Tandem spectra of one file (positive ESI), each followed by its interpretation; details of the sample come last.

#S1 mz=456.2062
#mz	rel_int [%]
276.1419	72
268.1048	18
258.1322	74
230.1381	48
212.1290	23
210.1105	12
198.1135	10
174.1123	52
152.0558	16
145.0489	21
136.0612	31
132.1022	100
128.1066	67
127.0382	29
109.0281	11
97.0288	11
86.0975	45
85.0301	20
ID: Likely formula C18H33NO12 ([M+H]+, ion C18H34NO12+). RT = 38 s.
Structure candidates for C18H33NO12 [M+H]+, most likely first: 16% CC(C)CC(NC1OC(CO)C(OC2OC(CO)C(O)C(O)C2O)C(O)C1O)C(=O)O; 84% other
Peak assignments: 97.0288 C5H5O2+; 109.0281 C6H5O2+; 127.0382 C6H7O3+; 128.1066 C7H14NO+; 132.1022 C6H14NO2+; 145.0489 C6H9O4+; 152.0558 C4H10NO5+; 174.1123 C8H16NO3+; 210.1105 C11H16NO3+; 230.1381 C11H20NO4+; 258.1322 C12H20NO5+; 276.1419 C12H22NO6+

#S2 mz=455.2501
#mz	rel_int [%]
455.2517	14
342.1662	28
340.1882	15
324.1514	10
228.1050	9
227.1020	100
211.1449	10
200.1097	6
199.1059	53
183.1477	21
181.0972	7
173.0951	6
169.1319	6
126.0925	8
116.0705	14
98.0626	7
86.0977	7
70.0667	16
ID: Likely formula C21H34N4O7 ([M+H]+, ion C21H35N4O7+). RT = 147 s.
Structure candidates for C21H34N4O7 [M+H]+, most likely first: 9% CCC(C)C(N)C(=O)N1CCCC1C(=O)NC(CCC(=O)O)C(=O)N1CCCC1C(=O)O (in silico); 4% CC(C)CC(N)C(=O)N1CCCC1C(=O)NC(CCC(=O)O)C(=O)N1CCCC1C(=O)O (in silico); 87% other
Peak assignments: 116.0705 C5H10NO2+; 169.1319 C9H17N2O+; 173.0951 C12H13O+; 181.0972 C9H13N2O2+; 183.1477 C10H19N2O+; 199.1059 C9H15N2O3+; 227.1020 C10H15N2O4+; 455.2517 C21H35N4O7+ (precursor)

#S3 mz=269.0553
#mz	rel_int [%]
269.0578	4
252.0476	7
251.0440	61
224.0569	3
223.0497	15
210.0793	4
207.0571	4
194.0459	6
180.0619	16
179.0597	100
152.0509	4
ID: [M+H]+ of C14H8N2O4. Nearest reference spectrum Phenazine-1,6-dicarboxylic acid, O=C(O)c1cccc2nc3c(C(=O)O)cccc3nc12; the fit is partial, so an isomer is as likely. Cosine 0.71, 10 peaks. RT = 221 s.
Peak assignments: 179.0597 C12H7N2+ (C2H2O4 lost); 223.0497 C13H7N2O2+ (CH2O2 lost); 269.0578 C14H9N2O4+ (precursor)

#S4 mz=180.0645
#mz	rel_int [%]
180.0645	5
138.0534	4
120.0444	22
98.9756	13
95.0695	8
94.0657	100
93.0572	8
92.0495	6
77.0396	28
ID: [M+H]+ of 4-Acetamidobenzoic acid (C9H9NO3); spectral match. CC(=O)Nc1ccc(C(=O)O)cc1 Regioisomers cannot be ruled out by MS2. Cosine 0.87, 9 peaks. RT = 152 s.
Peak assignments: 92.0495 C6H6N+ (C3H4O3 lost); 94.0657 C6H8N+ (C3H2O3 lost); 120.0444 C7H6NO+ (C2H4O2 lost); 180.0645 C9H10NO3+ (precursor)

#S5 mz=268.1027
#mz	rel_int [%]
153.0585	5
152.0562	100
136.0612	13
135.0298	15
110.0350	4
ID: The ion is C10H14N5O4+. RT = 38 s.
Peak assignments: 135.0298 C5H3N4O+; 136.0612 C5H6N5+; 152.0562 C5H6N5O+

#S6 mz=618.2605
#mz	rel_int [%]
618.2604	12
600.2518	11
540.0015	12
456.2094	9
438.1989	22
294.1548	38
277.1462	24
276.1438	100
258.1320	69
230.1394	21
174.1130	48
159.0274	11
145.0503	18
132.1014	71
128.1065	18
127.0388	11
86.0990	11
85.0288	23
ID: Likely formula C24H43NO17 ([M+H]+, ion C24H44NO17+). RT = 37 s.
Peak assignments: 85.0288 C4H5O2+; 127.0388 C6H7O3+; 128.1065 C7H14NO+; 132.1014 C6H14NO2+; 159.0274 C6H7O5+; 174.1130 C8H16NO3+; 230.1394 C11H20NO4+; 258.1320 C12H20NO5+; 276.1438 C12H22NO6+; 294.1548 C12H24NO7+; 600.2518 C24H42NO16+ (H2O lost); 618.2604 C24H44NO17+ (precursor)

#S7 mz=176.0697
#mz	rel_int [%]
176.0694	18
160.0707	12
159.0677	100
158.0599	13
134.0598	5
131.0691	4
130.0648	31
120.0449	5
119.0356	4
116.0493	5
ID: Level 3: related to the [M+H]+ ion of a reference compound, O=C(O)Cn1ccc(=O)c2ccccc21, with -CO (-27.9949 Da). Ion C10H10NO2+, neutral C10H9NO2. The scaffold is a hypothesis. RT = 162 s.
Peak assignments: 116.0493 C8H6N+ (C2H4O2 lost); 120.0449 C7H6NO+ (C3H4O lost); 130.0648 C9H8N+ (CH2O2 lost); 158.0599 C10H8NO+ (H2O lost); 159.0677 C10H9NO+•; 176.0694 C10H10NO2+ (precursor)

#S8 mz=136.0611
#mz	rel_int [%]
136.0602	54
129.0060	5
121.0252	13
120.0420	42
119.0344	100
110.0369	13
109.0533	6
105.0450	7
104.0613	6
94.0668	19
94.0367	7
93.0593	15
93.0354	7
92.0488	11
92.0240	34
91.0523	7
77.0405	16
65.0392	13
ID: The ion is C5H6N5+. RT = 43 s.
Peak assignments: 92.0240 C4H2N3+ (CH4N2 lost); 119.0344 C5H3N4+ (NH3 lost); 120.0420 C5H4N4+•; 136.0602 C5H6N5+ (precursor)

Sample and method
Source: Pseudomonas aeruginosa
MS platform: impact
Study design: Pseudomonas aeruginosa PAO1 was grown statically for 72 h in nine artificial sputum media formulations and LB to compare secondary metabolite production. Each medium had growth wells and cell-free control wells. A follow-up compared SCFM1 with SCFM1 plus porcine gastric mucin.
Porcine gastric mucin % w/v: 0.5
Strain: PAO1
Time: 72 h
Setting: static 24-well plate, 37 C
Medium: SCFM3 artificial sputum medium
Dataset: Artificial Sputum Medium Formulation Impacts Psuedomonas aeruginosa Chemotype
